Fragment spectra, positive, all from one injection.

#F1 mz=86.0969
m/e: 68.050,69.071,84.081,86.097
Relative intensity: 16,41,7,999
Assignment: Composition C5H12N+; not identified further. Estimated probability 0.91. Retention 838 s. Collision energy 30.
Assigned peaks: 86.097 C5H12N+ precursor | 69.071 C5H9+

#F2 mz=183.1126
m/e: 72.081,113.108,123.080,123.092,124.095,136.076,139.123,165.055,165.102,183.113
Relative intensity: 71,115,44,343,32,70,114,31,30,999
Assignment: Composition C9H15N2O2+; not identified further. Estimated probability 0.99. Retention 764 s. Collision energy 30.
Assigned peaks: 183.113 C9H15N2O2+ precursor | 165.102 C9H13N2O+ | 139.123 C8H15N2+ | 136.076 C8H10NO+ | 123.092 C7H11N2+ | 123.080 C8H11O+ | 113.108 C6H13N2+ | 72.081 C4H10N+

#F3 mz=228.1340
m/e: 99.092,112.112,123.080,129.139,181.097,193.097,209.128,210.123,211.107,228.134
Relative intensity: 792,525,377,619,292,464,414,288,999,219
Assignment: Composition C10H18N3O3+; not identified further. Estimated probability 0.95. Retention 818 s. Collision energy 30.
Assigned peaks: 228.134 C10H18N3O3+ precursor | 211.107 C10H15N2O3+ | 210.123 C10H16N3O2+ | 193.097 C10H13N2O2+ | 181.097 C9H13N2O2+ | 129.139 C7H17N2+ | 123.080 C8H11O+ | 112.112 C7H14N+ | 99.092 C5H11N2+

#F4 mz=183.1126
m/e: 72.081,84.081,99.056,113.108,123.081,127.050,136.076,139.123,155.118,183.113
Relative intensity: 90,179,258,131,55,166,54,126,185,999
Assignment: Composition C9H15N2O2+; not identified further. Estimated probability 0.92. Retention 848 s. Collision energy 30.
Assigned peaks: 183.113 C9H15N2O2+ precursor | 155.118 C8H15N2O+ | 139.123 C8H15N2+ | 136.076 C8H10NO+ | 127.050 C5H7N2O2+ | 123.081 C8H11O+ | 113.108 C6H13N2+ | 99.056 C4H7N2O+ | 84.081 C5H10N+ | 72.081 C4H10N+

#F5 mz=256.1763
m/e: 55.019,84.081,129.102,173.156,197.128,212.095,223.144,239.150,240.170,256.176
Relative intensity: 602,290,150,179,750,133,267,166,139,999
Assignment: Formula only (level 4): C11H21N5O2, [M+H]+. Retention 800 s. Collision energy 30.
Assigned peaks: 256.176 C11H22N5O2+ precursor | 239.150 C11H19N4O2+ | 223.144 C10H17N5O+• | 197.128 C10H17N2O2+ | 129.102 C6H13N2O+ | 84.081 C5H10N+ | 55.019 C3H3O+

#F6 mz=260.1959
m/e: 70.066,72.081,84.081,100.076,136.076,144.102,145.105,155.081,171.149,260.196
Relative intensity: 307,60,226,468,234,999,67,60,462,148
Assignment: Ion C12H26N3O3+, likely [M+H]+ of C12H25N3O3; structure open. Class: Carboxylic acids and derivatives. Estimated probability 0.93. Retention 772 s. Collision energy 30.
Assigned peaks: 260.196 C12H26N3O3+ precursor | 171.149 C9H19N2O+ | 144.102 C7H14NO2+ | 136.076 C8H10NO+ | 100.076 C5H10NO+ | 84.081 C5H10N+ | 72.081 C4H10N+ | 70.066 C4H8N+
Structure candidates for C12H25N3O3 [M+H]+, most likely first: CC(=O)NCCCNCCCCNCCC(=O)O (in silico): 0.22 | other: 0.78

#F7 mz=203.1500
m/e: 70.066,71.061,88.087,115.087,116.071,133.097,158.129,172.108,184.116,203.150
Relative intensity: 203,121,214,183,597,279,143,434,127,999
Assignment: Best structure, with high confidence: Symmetric dimethylarginine, CN=C(NC)NCCCC(N)C(=O)O (C8H18N4O2, [M+H]+). Class: Carboxylic acids and derivatives. Estimated probability 0.94. Retention 852 s. Collision energy 30.
Assigned peaks: 172.108 C7H14N3O2+ | 158.129 C7H16N3O+ | 133.097 C5H13N2O2+ (*NCCCC(N)C(=O)O) | 116.071 C5H10NO2+ (*CCCC(N)C(=O)O) | 115.087 C5H11N2O+ | 88.087 C3H10N3+ | 71.061 C3H7N2+ | 70.066 C4H8N+
Structure candidates for C8H18N4O2 [M+H]+, most likely first: Symmetric dimethylarginine, CN=C(NC)NCCCC(N)C(=O)O: 0.94 | other: 0.06

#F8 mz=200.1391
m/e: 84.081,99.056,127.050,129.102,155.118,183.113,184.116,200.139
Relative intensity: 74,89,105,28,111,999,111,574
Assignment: Composition C9H18N3O2+; not identified further. Estimated probability 1.00. Retention 848 s. Collision energy 30.
Assigned peaks: 200.139 C9H18N3O2+ precursor | 183.113 C9H15N2O2+ | 155.118 C8H15N2O+ | 127.050 C5H7N2O2+ | 99.056 C4H7N2O+ | 84.081 C5H10N+
Structure candidates for C9H17N3O2 [M+H]+, most likely first: 3-(4-aminobutyl)-6-methylpiperazine-2,5-dione, CC1NC(=O)C(CCCCN)NC1=O: 0.42 | other: 0.58

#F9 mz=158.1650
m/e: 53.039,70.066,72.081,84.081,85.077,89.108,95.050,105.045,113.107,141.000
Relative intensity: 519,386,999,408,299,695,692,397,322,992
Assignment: Composition C8H20N3+; not identified further. Estimated probability 0.92. Retention 799 s. Collision energy 30.
Assigned peaks: 113.107 C6H13N2+ | 89.108 C4H13N2+ | 85.077 C4H9N2+ | 84.081 C5H10N+ | 72.081 C4H10N+ | 70.066 C4H8N+ | 53.039 C4H5+

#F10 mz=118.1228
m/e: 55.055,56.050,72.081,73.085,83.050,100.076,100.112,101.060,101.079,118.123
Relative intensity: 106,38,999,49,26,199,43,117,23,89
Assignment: Ion C6H16NO+, likely [M+H]+ of C6H15NO; structure open. Class: Organonitrogen compounds. Estimated probability 0.96. Retention 846 s. Collision energy 30.
Assigned peaks: 118.123 C6H16NO+ precursor | 100.112 C6H14N+ | 72.081 C4H10N+ | 55.055 C4H7+
Structure candidates for C6H15NO [M+H]+, most likely first: N,N-Diethylethanolamine, CCN(CC)CCO: 0.29 | other: 0.71

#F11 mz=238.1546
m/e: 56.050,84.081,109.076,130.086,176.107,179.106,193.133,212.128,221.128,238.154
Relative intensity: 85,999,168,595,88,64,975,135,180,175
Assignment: Ion C12H20N3O2+, likely [M+H]+ of C12H19N3O2; structure open. Class: Carboxylic acids and derivatives. Estimated probability 0.86. Retention 827 s. Collision energy 30.
Assigned peaks: 238.154 C12H20N3O2+ precursor | 221.128 C12H17N2O2+ | 193.133 C11H17N2O+ | 179.106 C11H15O2+ | 176.107 C11H14NO+ | 130.086 C6H12NO2+ | 109.076 C6H9N2+ | 84.081 C5H10N+ | 56.050 C3H6N+
Structure candidates for C12H19N3O2 [M+H]+, most likely first: 2-amino-6-(pyridin-2-ylmethylamino)hexanoic acid, NC(CCCCNCc1ccccn1)C(=O)O: 0.45 | 1H-azepin-2-yl (2S)-2,6-diaminohexanoate, NCCCCC(N)C(=O)OC1=CC=CC=CN1: 0.09 | 2-amino-6-(pyridin-3-ylmethylamino)hexanoic acid, NC(CCCCNCc1cccnc1)C(=O)O: 0.08 | 2-amino-6-(4-aminoanilino)hexanoic acid, Nc1ccc(NCCCCC(N)C(=O)O)cc1: 0.07 | other: 0.31

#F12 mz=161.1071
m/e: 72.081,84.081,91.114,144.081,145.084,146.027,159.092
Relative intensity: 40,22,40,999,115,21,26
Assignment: Ion C10H13N2+, likely [M+H]+ of C10H12N2; structure open. Class: Indoles and derivatives. Estimated probability 0.99. Retention 807 s. Collision energy 30.
Assigned peaks: 144.081 C10H10N+
Structure candidates for C10H12N2 [M+H]+, most likely first: Tryptamine, NCCc1c[nH]c2ccccc12: 0.45 | other: 0.55

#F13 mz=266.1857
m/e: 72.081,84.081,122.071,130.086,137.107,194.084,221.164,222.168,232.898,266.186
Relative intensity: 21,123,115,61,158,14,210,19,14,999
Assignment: C14H24N3O2+ fits the precursor and fragments; [M+H]+ of C14H23N3O2. Structure not assigned. Retention 774 s. Collision energy 30.
Assigned peaks: 266.186 C14H24N3O2+ precursor | 221.164 C13H21N2O+ | 137.107 C8H13N2+ | 130.086 C6H12NO2+ | 122.071 C6H8N3+ | 84.081 C5H10N+ | 72.081 C4H10N+

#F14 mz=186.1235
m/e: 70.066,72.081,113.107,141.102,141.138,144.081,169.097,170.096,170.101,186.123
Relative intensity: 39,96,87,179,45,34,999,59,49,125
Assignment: Composition C8H16N3O2+; not identified further. Estimated probability 0.99. Retention 849 s. Collision energy 30.
Assigned peaks: 186.123 C8H16N3O2+ precursor | 169.097 C8H13N2O2+ | 141.102 C7H13N2O+ | 113.107 C6H13N2+ | 72.081 C4H10N+

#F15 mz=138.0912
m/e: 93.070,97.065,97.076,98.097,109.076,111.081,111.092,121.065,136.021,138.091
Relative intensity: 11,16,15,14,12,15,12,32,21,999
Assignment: Composition C8H12NO+; not identified further. Estimated probability 0.98. Retention 797 s. Collision energy 30.
Assigned peaks: 138.091 C8H12NO+ precursor | 121.065 C8H9O+ | 111.081 C7H11O+ | 97.065 C6H9O+ | 93.070 C7H9+

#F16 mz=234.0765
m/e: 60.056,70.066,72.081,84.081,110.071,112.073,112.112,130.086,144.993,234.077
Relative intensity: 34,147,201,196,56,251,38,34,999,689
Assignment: Ion C7H17NNaO4S+, likely [M+Na]+ of C7H17NO4S; structure open. Class: Organic sulfonic acids and derivatives. Estimated probability 0.93. Retention 820 s. Collision energy 30.
Assigned peaks: 234.077 C7H17NNaO4S+ precursor | 144.993 C3H6NaO3S+ | 112.073 C4H11NNaO+ | 84.081 C5H10N+ | 72.081 C4H10N+ | 70.066 C4H8N+
Structure candidates for C7H17NO4S [M+Na]+, most likely first: C[N+](C)(CCO)CCCS(=O)(=O)[O-]: 0.40 | CCN(CCO)CCCS(=O)(=O)O (in silico): 0.04 | other: 0.56

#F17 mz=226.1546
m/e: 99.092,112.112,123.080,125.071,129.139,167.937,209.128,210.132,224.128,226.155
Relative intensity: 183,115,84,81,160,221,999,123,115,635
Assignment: Ion C11H20N3O2+, likely [M+H]+ of C11H19N3O2; structure open. Estimated probability 0.78. Retention 788 s. Collision energy 30.
Assigned peaks: 226.155 C11H20N3O2+ precursor | 209.128 C11H17N2O2+ | 129.139 C7H17N2+ | 125.071 C6H9N2O+ | 123.080 C8H11O+ | 112.112 C7H14N+ | 99.092 C5H11N2+

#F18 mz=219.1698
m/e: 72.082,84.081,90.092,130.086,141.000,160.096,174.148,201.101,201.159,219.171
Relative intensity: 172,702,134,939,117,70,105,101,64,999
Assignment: Ion C10H23N2O3+, likely [M+H]+ of C10H22N2O3; structure open. Class: Carboxylic acids and derivatives. Estimated probability 0.95. Retention 827 s. Collision energy 30.
Assigned peaks: 219.171 C10H23N2O3+ precursor | 174.148 C9H20NO2+ | 160.096 C7H14NO3+ | 130.086 C6H12NO2+ | 90.092 C4H12NO+ | 84.081 C5H10N+ | 72.082 C4H10N+
Structure candidates for C10H22N2O3 [M+H]+, most likely first: CCC(O)CNCCCCC(N)C(=O)O (in silico): 0.05 | CC(O)C(C)NCCCCC(N)C(=O)O (in silico): 0.04 | NC(CCCCNCCCCO)C(=O)O (in silico): 0.03 | other: 0.88

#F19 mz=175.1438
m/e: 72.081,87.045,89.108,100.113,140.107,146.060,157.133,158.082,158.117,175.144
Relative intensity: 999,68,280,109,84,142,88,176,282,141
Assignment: Ion C8H19N2O2+, likely [M+H]+ of C8H18N2O2; structure open. Estimated probability 0.93. Retention 778 s. Collision energy 30.
Assigned peaks: 175.144 C8H19N2O2+ precursor | 158.117 C8H16NO2+ | 157.133 C8H17N2O+ | 140.107 C8H14NO+ | 100.113 C6H14N+ | 89.108 C4H13N2+ | 87.045 C4H7O2+ | 72.081 C4H10N+

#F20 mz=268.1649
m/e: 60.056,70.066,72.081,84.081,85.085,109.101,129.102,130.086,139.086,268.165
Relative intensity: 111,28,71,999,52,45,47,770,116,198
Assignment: Tentative composition C13H22N3O3+. Class: Carboxylic acids and derivatives. Estimated probability 0.51. Retention 843 s. Collision energy 30.
Assigned peaks: 268.165 C13H22N3O3+ precursor | 139.086 C7H11N2O+ | 130.086 C6H12NO2+ | 129.102 C6H13N2O+ | 109.101 C8H13+ | 84.081 C5H10N+ | 72.081 C4H10N+

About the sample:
Organism: Mus musculus gut microbiota
Acquired on: Thermo Q Exactive Orbitrap
Material: culture medium of fecal microbiota
Time: 24 h
Treatment: 13C-cellulose
Dose: 4 g/L
Method: HILIC positive mode
Run details: chromatography: HILIC; SeQuant ZIC-HILIC (150 x 2.1mm, 5um)
Title: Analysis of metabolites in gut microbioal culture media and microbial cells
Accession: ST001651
